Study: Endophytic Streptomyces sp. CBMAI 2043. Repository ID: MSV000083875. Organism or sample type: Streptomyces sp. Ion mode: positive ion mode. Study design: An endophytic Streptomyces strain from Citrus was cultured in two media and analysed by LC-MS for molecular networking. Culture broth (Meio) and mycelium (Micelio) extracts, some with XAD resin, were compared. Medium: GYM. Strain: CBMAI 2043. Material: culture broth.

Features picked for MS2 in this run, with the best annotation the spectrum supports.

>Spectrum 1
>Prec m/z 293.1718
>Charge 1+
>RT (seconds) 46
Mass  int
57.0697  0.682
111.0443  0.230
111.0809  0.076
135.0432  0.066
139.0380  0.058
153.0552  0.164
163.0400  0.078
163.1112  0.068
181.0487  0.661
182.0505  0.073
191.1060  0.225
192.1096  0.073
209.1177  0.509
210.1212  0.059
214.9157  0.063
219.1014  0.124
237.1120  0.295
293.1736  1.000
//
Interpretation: Formula C17H24O4 ([M+H]+), rings plus double bonds: 6. No structure assigned.
Peaks: 293.1736 precursor | 237.1120 C13H17O4+ | 219.1014 C13H15O3+ | 209.1177 C12H17O3+ | 191.1060 C12H15O2+ | 181.0487 C9H9O4+ | 163.1112 C11H15O+ | 153.0552 C8H9O3+ | 139.0380 C7H7O3+ | 135.0432 C8H7O2+ | 111.0809 C7H11O+ | 111.0443 C6H7O2+ | 57.0697 C4H9+

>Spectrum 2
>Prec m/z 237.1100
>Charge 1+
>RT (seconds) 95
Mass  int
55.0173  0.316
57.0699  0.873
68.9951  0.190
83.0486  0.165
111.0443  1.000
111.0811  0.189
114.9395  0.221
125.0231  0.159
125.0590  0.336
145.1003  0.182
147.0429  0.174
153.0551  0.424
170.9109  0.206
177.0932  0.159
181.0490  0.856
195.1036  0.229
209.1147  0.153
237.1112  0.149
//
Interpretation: Composition C13H17O4+; not identified further. Estimated probability 0.99.
Peaks: 237.1112 precursor | 181.0490 C9H9O4+ | 153.0551 C8H9O3+ | 145.1003 C11H13+ | 125.0590 C7H9O2+ | 125.0231 C6H5O3+ | 111.0811 C7H11O+ | 111.0443 C6H7O2+ | 83.0486 C5H7O+ | 57.0699 C4H9+ | 55.0173 C3H3O+

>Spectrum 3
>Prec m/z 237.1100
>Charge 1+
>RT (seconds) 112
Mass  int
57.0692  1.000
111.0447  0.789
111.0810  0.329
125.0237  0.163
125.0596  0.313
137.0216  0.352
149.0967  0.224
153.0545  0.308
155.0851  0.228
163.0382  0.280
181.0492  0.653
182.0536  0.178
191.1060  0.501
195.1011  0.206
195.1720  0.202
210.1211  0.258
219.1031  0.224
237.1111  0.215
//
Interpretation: Composition C13H17O4+; not identified further. Estimated probability 0.97.
Peaks: 237.1111 precursor | 195.1011 C11H15O3+ | 191.1060 C12H15O2+ | 181.0492 C9H9O4+ | 163.0382 C9H7O3+ | 155.0851 C12H11+ | 153.0545 C8H9O3+ | 149.0967 C10H13O+ | 125.0596 C7H9O2+ | 125.0237 C6H5O3+ | 111.0810 C7H11O+ | 111.0447 C6H7O2+ | 57.0692 C4H9+

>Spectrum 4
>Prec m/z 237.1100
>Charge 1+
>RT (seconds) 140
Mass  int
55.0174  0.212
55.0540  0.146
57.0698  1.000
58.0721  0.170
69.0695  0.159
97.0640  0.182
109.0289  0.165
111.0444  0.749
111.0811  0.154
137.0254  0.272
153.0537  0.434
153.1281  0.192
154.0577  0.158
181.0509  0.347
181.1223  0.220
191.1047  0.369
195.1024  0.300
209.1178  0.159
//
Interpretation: Composition C13H17O4+; not identified further. Estimated probability 0.99.
Peaks: 209.1178 C12H17O3+ | 195.1024 C11H15O3+ | 181.1223 C11H17O2+ | 153.1281 C10H17O+ | 153.0537 C8H9O3+ | 111.0811 C7H11O+ | 111.0444 C6H7O2+ | 109.0289 C6H5O2+ | 97.0640 C6H9O+ | 69.0695 C5H9+ | 57.0698 C4H9+ | 55.0540 C4H7+ | 55.0174 C3H3O+

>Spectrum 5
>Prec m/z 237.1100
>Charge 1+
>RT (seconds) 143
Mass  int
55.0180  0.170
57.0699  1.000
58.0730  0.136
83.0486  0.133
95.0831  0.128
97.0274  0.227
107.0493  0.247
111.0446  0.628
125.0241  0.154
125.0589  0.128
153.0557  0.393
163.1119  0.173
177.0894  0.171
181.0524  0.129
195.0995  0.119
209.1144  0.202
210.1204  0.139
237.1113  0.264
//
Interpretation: Composition C13H17O4+; not identified further. Estimated probability 0.98.
Peaks: 237.1113 precursor | 163.1119 C11H15O+ | 125.0589 C7H9O2+ | 125.0241 C6H5O3+ | 111.0446 C6H7O2+ | 107.0493 C7H7O+ | 97.0274 C5H5O2+ | 83.0486 C5H7O+ | 57.0699 C4H9+ | 55.0180 C3H3O+

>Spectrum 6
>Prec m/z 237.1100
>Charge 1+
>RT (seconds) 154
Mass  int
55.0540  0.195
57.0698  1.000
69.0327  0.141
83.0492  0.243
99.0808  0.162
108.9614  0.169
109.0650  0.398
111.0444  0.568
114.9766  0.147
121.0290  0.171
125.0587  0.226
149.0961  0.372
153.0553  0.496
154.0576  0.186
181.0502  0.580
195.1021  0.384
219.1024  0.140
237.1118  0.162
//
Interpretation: Likely formula C13H16O4 ([M+H]+, ion C13H17O4+). Estimated probability 0.92.
Peaks: 237.1118 precursor | 219.1024 C13H15O3+ | 195.1021 C11H15O3+ | 181.0502 C9H9O4+ | 153.0553 C8H9O3+ | 149.0961 C10H13O+ | 125.0587 C7H9O2+ | 121.0290 C7H5O2+ | 111.0444 C6H7O2+ | 109.0650 C7H9O+ | 99.0808 C6H11O+ | 83.0492 C5H7O+ | 69.0327 C4H5O+ | 57.0698 C4H9+ | 55.0540 C4H7+

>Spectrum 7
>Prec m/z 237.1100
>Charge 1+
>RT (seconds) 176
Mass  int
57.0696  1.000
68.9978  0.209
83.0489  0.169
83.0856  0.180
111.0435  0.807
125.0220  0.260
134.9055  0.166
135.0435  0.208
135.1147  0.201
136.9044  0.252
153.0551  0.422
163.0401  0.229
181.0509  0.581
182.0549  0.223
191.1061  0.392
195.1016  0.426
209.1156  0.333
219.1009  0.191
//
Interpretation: Composition C13H17O4+; not identified further. Estimated probability 0.98.
Peaks: 219.1009 C13H15O3+ | 195.1016 C11H15O3+ | 191.1061 C12H15O2+ | 153.0551 C8H9O3+ | 135.0435 C8H7O2+ | 111.0435 C6H7O2+ | 83.0856 C6H11+ | 83.0489 C5H7O+ | 68.9978 C3HO2+ | 57.0696 C4H9+
Chance of each structure for C13H16O4 [M+H]+: DIHYDRO-beta-TUBAIC ACID, COc1c(C(=O)O)ccc2c1CCC(C)(C)O2 (6%) | COc1cc2c(cc1OC)C(=O)CC(C)(C)O2 (4%) | none of these (90%)

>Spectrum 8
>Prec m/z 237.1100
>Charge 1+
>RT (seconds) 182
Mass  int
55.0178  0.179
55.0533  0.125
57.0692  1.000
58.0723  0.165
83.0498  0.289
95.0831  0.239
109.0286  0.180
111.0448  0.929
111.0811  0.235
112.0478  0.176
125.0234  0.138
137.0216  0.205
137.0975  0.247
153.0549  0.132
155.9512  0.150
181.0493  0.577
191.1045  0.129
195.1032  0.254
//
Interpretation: Composition C13H17O4+; not identified further. Estimated probability 0.98.
Peaks: 181.0493 C9H9O4+ | 153.0549 C8H9O3+ | 125.0234 C6H5O3+ | 111.0811 C7H11O+ | 111.0448 C6H7O2+ | 109.0286 C6H5O2+ | 83.0498 C5H7O+ | 57.0692 C4H9+ | 55.0533 C4H7+ | 55.0178 C3H3O+
Chance of each structure for C13H16O4 [M+H]+: COc1cc2c(cc1OC)C(=O)CC(C)(C)O2 (20%) | butyl 4-acetyloxybenzoate, CCCCOC(=O)c1ccc(OC(C)=O)cc1 (6%) | 4-O-butyl 1-O-methyl benzene-1,4-dicarboxylate, CCCCOC(=O)c1ccc(C(=O)OC)cc1 (3%) | none of these (71%)

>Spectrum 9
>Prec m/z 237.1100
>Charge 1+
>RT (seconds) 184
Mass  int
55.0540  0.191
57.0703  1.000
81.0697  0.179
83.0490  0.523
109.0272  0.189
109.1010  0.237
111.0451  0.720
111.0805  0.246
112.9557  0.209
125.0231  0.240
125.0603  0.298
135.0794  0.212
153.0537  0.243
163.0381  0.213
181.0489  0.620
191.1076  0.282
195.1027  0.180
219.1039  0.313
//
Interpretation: Composition C13H17O4+; not identified further. Estimated probability 0.99.
Peaks: 181.0489 C9H9O4+ | 163.0381 C9H7O3+ | 153.0537 C8H9O3+ | 135.0794 C9H11O+ | 125.0603 C7H9O2+ | 125.0231 C6H5O3+ | 111.0805 C7H11O+ | 109.1010 C8H13+ | 83.0490 C5H7O+ | 81.0697 C6H9+ | 57.0703 C4H9+ | 55.0540 C4H7+
Chance of each structure for C13H16O4 [M+H]+: COc1cc2c(cc1OC)C(=O)CC(C)(C)O2 (19%) | COc1cc(OC)c2c(c1)OC(C)(C)CC2=O (10%) | none of these (71%)

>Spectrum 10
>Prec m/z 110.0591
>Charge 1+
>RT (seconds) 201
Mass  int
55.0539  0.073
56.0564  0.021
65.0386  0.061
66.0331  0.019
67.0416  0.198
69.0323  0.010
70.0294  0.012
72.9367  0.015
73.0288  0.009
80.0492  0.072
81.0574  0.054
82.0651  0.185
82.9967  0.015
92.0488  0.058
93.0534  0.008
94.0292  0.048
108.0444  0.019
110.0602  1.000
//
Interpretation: Likely formula C6H7NO ([M+H]+, ion C6H8NO+). Estimated probability 0.95.
Peaks: 110.0602 precursor | 94.0292 C5H4NO+ | 92.0488 C6H6N+ | 82.0651 C5H8N+ | 80.0492 C5H6N+ | 70.0294 C3H4NO+ | 66.0331 C4H4N+ | 65.0386 C5H5+ | 55.0539 C4H7+
Chance of each structure for C6H7NO [M+H]+: 3-Hydroxy-2-methylpyridine, Cc1ncccc1O (28%) | 6-Methyl-3-hydroxypyridine, Cc1ccc(O)cn1 (4%) | none of these (68%)

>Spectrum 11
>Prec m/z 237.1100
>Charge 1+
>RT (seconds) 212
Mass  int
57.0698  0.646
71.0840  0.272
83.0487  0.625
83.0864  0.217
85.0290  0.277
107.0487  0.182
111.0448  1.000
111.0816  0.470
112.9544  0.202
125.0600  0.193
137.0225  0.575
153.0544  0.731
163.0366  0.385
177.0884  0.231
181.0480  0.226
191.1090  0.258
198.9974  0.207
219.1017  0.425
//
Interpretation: Composition C13H17O4+; not identified further. Estimated probability 0.99.
Peaks: 219.1017 C13H15O3+ | 153.0544 C8H9O3+ | 137.0225 C7H5O3+ | 125.0600 C7H9O2+ | 111.0448 C6H7O2+ | 107.0487 C7H7O+ | 85.0290 C4H5O2+ | 83.0864 C6H11+ | 83.0487 C5H7O+ | 57.0698 C4H9+
Chance of each structure for C13H16O4 [M+H]+: COc1cc2c(cc1OC)C(=O)CC(C)(C)O2 (29%) | CC1(C)CC(=O)C2=C(C1)OC1(C)OC(=O)CC21 (4%) | none of these (67%)

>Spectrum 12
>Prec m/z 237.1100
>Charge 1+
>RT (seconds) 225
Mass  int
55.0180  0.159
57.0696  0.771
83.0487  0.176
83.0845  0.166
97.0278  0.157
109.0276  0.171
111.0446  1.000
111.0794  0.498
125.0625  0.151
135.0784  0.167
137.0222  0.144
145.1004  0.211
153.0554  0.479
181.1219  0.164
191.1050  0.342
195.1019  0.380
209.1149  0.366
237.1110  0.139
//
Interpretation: Composition C13H17O4+; not identified further. Estimated probability 0.98.
Peaks: 237.1110 precursor | 195.1019 C11H15O3+ | 181.1219 C11H17O2+ | 153.0554 C8H9O3+ | 145.1004 C11H13+ | 111.0794 C7H11O+ | 111.0446 C6H7O2+ | 109.0276 C6H5O2+ | 97.0278 C5H5O2+ | 83.0845 C6H11+ | 83.0487 C5H7O+ | 57.0696 C4H9+ | 55.0180 C3H3O+
Chance of each structure for C13H16O4 [M+H]+: CC(=O)OC1=C(CC2CCCC2=O)C(=O)CC1 (15%) | none of these (85%)

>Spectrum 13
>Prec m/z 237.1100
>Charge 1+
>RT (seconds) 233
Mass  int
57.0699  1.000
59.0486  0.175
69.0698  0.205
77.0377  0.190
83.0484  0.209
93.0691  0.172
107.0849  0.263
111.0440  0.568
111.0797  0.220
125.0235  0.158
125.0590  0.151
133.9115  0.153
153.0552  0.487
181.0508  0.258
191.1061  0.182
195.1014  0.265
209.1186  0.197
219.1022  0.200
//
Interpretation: Likely formula C13H16O4 ([M+H]+, ion C13H17O4+). Estimated probability 0.90.
Peaks: 219.1022 C13H15O3+ | 195.1014 C11H15O3+ | 191.1061 C12H15O2+ | 153.0552 C8H9O3+ | 125.0590 C7H9O2+ | 125.0235 C6H5O3+ | 111.0797 C7H11O+ | 111.0440 C6H7O2+ | 107.0849 C8H11+ | 93.0691 C7H9+ | 83.0484 C5H7O+ | 77.0377 C6H5+ | 69.0698 C5H9+ | 59.0486 C3H7O+ | 57.0699 C4H9+

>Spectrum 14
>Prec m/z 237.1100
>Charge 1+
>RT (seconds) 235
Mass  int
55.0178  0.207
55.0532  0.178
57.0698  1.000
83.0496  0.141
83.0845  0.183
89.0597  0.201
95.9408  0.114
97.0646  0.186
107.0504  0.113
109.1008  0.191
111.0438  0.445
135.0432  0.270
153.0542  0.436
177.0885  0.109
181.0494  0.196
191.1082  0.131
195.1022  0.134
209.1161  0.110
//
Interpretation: Composition C13H17O4+; not identified further. Estimated probability 0.99.
Peaks: 209.1161 C12H17O3+ | 195.1022 C11H15O3+ | 181.0494 C9H9O4+ | 153.0542 C8H9O3+ | 135.0432 C8H7O2+ | 111.0438 C6H7O2+ | 109.1008 C8H13+ | 97.0646 C6H9O+ | 89.0597 C4H9O2+ | 83.0496 C5H7O+ | 57.0698 C4H9+ | 55.0532 C4H7+ | 55.0178 C3H3O+

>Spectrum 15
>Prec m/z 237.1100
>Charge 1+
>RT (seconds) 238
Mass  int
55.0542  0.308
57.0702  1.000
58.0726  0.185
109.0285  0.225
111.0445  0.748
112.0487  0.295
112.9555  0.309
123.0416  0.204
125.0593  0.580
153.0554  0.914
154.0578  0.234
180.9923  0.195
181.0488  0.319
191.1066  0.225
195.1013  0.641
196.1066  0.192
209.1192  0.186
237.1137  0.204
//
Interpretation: Composition C13H17O4+; not identified further. Estimated probability 0.98.
Peaks: 237.1137 precursor | 195.1013 C11H15O3+ | 191.1066 C12H15O2+ | 181.0488 C9H9O4+ | 153.0554 C8H9O3+ | 125.0593 C7H9O2+ | 111.0445 C6H7O2+ | 109.0285 C6H5O2+ | 57.0702 C4H9+ | 55.0542 C4H7+
Chance of each structure for C13H16O4 [M+H]+: COc1cc2c(cc1OC)C(=O)CC(C)(C)O2 (18%) | none of these (82%)

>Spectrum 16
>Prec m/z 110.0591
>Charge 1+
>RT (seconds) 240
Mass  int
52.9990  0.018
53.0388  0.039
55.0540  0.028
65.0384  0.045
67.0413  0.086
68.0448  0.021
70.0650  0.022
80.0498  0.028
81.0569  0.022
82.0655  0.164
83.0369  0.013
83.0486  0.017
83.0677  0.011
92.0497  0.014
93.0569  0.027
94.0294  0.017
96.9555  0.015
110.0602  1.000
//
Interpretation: Likely formula C6H7NO ([M+H]+, ion C6H8NO+). Estimated probability 0.91.
Peaks: 110.0602 precursor | 94.0294 C5H4NO+ | 93.0569 C6H7N+• | 92.0497 C6H6N+ | 83.0486 C5H7O+ | 82.0655 C5H8N+ | 80.0498 C5H6N+ | 65.0384 C5H5+ | 55.0540 C4H7+ | 53.0388 C4H5+
Chance of each structure for C6H7NO [M+H]+: 3-Hydroxy-2-methylpyridine, Cc1ncccc1O (28%) | 6-Methyl-3-hydroxypyridine, Cc1ccc(O)cn1 (4%) | none of these (68%)

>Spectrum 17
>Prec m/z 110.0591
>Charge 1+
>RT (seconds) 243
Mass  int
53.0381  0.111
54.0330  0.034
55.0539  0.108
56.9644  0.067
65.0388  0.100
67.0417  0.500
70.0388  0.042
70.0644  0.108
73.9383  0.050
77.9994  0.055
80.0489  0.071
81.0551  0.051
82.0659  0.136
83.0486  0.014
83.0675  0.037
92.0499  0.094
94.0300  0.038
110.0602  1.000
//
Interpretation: Likely formula C6H7NO ([M+H]+, ion C6H8NO+). Estimated probability 0.86.
Peaks: 110.0602 precursor | 92.0499 C6H6N+ | 82.0659 C5H8N+ | 80.0489 C5H6N+ | 65.0388 C5H5+ | 55.0539 C4H7+ | 54.0330 C3H4N+ | 53.0381 C4H5+
Chance of each structure for C6H7NO [M+H]+: 6-Methyl-3-hydroxypyridine, Cc1ccc(O)cn1 (28%) | 3-Hydroxy-2-methylpyridine, Cc1ncccc1O (10%) | 1-Methyl-2-pyridone, Cn1ccccc1=O (9%) | none of these (53%)

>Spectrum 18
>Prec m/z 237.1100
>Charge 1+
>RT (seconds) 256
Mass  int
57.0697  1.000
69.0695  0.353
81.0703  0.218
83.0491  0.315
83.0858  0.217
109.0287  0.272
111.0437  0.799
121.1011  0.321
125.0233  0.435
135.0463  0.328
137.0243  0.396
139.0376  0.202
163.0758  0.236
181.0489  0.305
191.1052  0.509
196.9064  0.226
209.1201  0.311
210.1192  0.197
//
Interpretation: Composition C13H17O4+; not identified further. Estimated probability 0.98.
Peaks: 181.0489 C9H9O4+ | 163.0758 C10H11O2+ | 125.0233 C6H5O3+ | 121.1011 C9H13+ | 111.0437 C6H7O2+ | 109.0287 C6H5O2+ | 83.0858 C6H11+ | 83.0491 C5H7O+ | 81.0703 C6H9+ | 69.0695 C5H9+ | 57.0697 C4H9+
Chance of each structure for C13H16O4 [M+H]+: COc1cc2c(cc1OC)C(=O)CC(C)(C)O2 (19%) | 6-tert-butyl-2,3-dihydro-1,4-benzodioxine-2-carboxylic acid, CC(C)(C)c1ccc2c(c1)OCC(C(=O)O)O2 (5%) | none of these (76%)

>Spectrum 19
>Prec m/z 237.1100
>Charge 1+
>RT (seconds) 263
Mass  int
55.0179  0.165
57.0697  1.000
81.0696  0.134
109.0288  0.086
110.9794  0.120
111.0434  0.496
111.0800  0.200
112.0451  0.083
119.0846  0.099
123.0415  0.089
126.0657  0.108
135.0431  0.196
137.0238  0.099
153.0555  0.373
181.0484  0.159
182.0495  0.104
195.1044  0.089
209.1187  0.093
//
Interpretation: Composition C13H17O4+; not identified further. Estimated probability 0.98.
Peaks: 153.0555 C8H9O3+ | 137.0238 C7H5O3+ | 135.0431 C8H7O2+ | 119.0846 C9H11+ | 111.0800 C7H11O+ | 111.0434 C6H7O2+ | 109.0288 C6H5O2+ | 81.0696 C6H9+ | 57.0697 C4H9+ | 55.0179 C3H3O+

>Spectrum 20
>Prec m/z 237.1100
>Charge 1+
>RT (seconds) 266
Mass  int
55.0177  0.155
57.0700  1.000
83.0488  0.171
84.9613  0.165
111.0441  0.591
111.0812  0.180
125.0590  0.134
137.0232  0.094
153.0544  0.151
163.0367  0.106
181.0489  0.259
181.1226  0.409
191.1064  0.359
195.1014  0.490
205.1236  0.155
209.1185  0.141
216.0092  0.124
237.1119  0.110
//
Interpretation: Composition C13H17O4+; not identified further. Estimated probability 0.99.
Peaks: 237.1119 precursor | 195.1014 C11H15O3+ | 191.1064 C12H15O2+ | 181.1226 C11H17O2+ | 181.0489 C9H9O4+ | 153.0544 C8H9O3+ | 137.0232 C7H5O3+ | 125.0590 C7H9O2+ | 111.0812 C7H11O+ | 111.0441 C6H7O2+ | 83.0488 C5H7O+ | 57.0700 C4H9+ | 55.0177 C3H3O+

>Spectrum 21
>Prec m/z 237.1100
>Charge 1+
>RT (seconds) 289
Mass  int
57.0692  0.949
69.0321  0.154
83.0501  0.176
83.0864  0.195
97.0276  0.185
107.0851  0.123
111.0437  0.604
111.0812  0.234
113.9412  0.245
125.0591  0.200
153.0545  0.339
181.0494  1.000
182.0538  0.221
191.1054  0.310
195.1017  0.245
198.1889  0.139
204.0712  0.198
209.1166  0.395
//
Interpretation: Composition C13H17O4+; not identified further. Estimated probability 0.99.
Peaks: 209.1166 C12H17O3+ | 195.1017 C11H15O3+ | 181.0494 C9H9O4+ | 153.0545 C8H9O3+ | 125.0591 C7H9O2+ | 111.0812 C7H11O+ | 111.0437 C6H7O2+ | 107.0851 C8H11+ | 97.0276 C5H5O2+ | 83.0864 C6H11+ | 83.0501 C5H7O+ | 57.0692 C4H9+

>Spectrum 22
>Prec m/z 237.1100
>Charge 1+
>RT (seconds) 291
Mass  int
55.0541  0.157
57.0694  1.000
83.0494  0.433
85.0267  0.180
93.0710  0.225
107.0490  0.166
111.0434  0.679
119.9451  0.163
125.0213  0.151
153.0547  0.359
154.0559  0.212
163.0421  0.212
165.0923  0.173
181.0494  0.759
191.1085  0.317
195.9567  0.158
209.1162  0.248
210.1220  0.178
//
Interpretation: Composition C13H17O4+; not identified further. Estimated probability 0.99.
Peaks: 209.1162 C12H17O3+ | 181.0494 C9H9O4+ | 153.0547 C8H9O3+ | 111.0434 C6H7O2+ | 107.0490 C7H7O+ | 83.0494 C5H7O+ | 57.0694 C4H9+ | 55.0541 C4H7+

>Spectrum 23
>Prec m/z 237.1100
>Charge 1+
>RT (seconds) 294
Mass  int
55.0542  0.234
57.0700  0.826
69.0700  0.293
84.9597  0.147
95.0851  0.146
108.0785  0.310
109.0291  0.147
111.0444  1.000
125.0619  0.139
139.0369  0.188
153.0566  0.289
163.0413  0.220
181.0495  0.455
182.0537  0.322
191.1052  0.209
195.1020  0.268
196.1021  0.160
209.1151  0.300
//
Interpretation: Composition C13H17O4+; not identified further. Estimated probability 0.99.
Peaks: 195.1020 C11H15O3+ | 181.0495 C9H9O4+ | 111.0444 C6H7O2+ | 109.0291 C6H5O2+ | 95.0851 C7H11+ | 69.0700 C5H9+ | 57.0700 C4H9+ | 55.0542 C4H7+
Chance of each structure: Ethyl vanillin isobutyrate, CCOc1cc(C=O)ccc1OC(=O)C(C)C as [M+H]+ (7%) | COc1cc2c(cc1OC)C(=O)CC(C)(C)O2 as [M+H]+ (6%) | 3-(4-hexyl-2,5-dioxofuran-3-yl)propanoic acid, CCCCCCC1=C(CCC(=O)O)C(=O)OC1=O as [M+H-H2O]+ (4%) | none of these (83%)

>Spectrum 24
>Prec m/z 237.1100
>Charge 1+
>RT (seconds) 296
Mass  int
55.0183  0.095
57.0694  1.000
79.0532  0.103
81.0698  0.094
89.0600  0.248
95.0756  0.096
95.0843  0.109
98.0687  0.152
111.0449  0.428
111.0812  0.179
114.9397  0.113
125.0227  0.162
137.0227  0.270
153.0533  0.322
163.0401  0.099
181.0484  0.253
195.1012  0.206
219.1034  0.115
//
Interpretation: Composition C13H17O4+; not identified further. Estimated probability 0.99.
Peaks: 195.1012 C11H15O3+ | 137.0227 C7H5O3+ | 125.0227 C6H5O3+ | 111.0812 C7H11O+ | 111.0449 C6H7O2+ | 89.0600 C4H9O2+ | 81.0698 C6H9+ | 79.0532 C6H7+ | 57.0694 C4H9+ | 55.0183 C3H3O+

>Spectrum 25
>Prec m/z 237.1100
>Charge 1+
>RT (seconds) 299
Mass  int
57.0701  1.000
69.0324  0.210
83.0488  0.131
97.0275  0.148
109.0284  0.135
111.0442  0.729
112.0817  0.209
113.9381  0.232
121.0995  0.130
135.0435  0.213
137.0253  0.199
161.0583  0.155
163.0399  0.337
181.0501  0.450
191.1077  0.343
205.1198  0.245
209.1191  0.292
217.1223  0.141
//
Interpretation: Composition C13H17O4+; not identified further. Estimated probability 0.99.
Peaks: 181.0501 C9H9O4+ | 135.0435 C8H7O2+ | 111.0442 C6H7O2+ | 109.0284 C6H5O2+ | 97.0275 C5H5O2+ | 83.0488 C5H7O+ | 57.0701 C4H9+

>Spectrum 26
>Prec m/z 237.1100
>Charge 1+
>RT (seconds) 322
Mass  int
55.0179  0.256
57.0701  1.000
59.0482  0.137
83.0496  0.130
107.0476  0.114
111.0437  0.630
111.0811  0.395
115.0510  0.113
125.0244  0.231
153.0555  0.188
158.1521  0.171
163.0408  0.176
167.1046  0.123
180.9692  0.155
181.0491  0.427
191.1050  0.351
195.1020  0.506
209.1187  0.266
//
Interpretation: Composition C13H17O4+; not identified further. Estimated probability 0.97.
Peaks: 195.1020 C11H15O3+ | 181.0491 C9H9O4+ | 111.0811 C7H11O+ | 111.0437 C6H7O2+ | 83.0496 C5H7O+ | 59.0482 C3H7O+ | 57.0701 C4H9+ | 55.0179 C3H3O+

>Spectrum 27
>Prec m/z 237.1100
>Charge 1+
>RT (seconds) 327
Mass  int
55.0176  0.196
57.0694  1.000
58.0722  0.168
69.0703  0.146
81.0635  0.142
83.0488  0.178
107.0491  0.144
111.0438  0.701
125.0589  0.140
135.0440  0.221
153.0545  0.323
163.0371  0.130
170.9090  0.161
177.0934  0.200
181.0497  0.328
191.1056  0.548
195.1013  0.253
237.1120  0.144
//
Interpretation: Composition C13H17O4+; not identified further. Estimated probability 0.99.
Peaks: 237.1120 precursor | 195.1013 C11H15O3+ | 191.1056 C12H15O2+ | 181.0497 C9H9O4+ | 153.0545 C8H9O3+ | 135.0440 C8H7O2+ | 125.0589 C7H9O2+ | 111.0438 C6H7O2+ | 107.0491 C7H7O+ | 83.0488 C5H7O+ | 69.0703 C5H9+ | 57.0694 C4H9+ | 55.0176 C3H3O+

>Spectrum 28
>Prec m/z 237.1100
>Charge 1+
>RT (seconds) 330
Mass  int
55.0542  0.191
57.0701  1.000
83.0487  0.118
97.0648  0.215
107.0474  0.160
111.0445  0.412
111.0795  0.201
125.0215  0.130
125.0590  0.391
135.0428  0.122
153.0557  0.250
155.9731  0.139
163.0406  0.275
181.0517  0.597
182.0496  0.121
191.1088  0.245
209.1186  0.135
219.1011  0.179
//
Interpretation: Composition C13H17O4+; not identified further. Estimated probability 0.99.
Peaks: 219.1011 C13H15O3+ | 125.0590 C7H9O2+ | 111.0795 C7H11O+ | 111.0445 C6H7O2+ | 97.0648 C6H9O+ | 83.0487 C5H7O+ | 57.0701 C4H9+ | 55.0542 C4H7+

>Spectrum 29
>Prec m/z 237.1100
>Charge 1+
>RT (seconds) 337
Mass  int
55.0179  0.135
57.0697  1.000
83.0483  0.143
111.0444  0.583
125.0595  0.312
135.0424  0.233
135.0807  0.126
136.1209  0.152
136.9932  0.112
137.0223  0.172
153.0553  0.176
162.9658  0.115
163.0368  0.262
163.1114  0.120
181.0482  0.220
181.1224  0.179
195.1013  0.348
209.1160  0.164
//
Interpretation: Composition C13H17O4+; not identified further. Estimated probability 0.98.
Peaks: 209.1160 C12H17O3+ | 195.1013 C11H15O3+ | 181.1224 C11H17O2+ | 163.1114 C11H15O+ | 153.0553 C8H9O3+ | 137.0223 C7H5O3+ | 135.0807 C9H11O+ | 125.0595 C7H9O2+ | 111.0444 C6H7O2+ | 83.0483 C5H7O+ | 57.0697 C4H9+ | 55.0179 C3H3O+
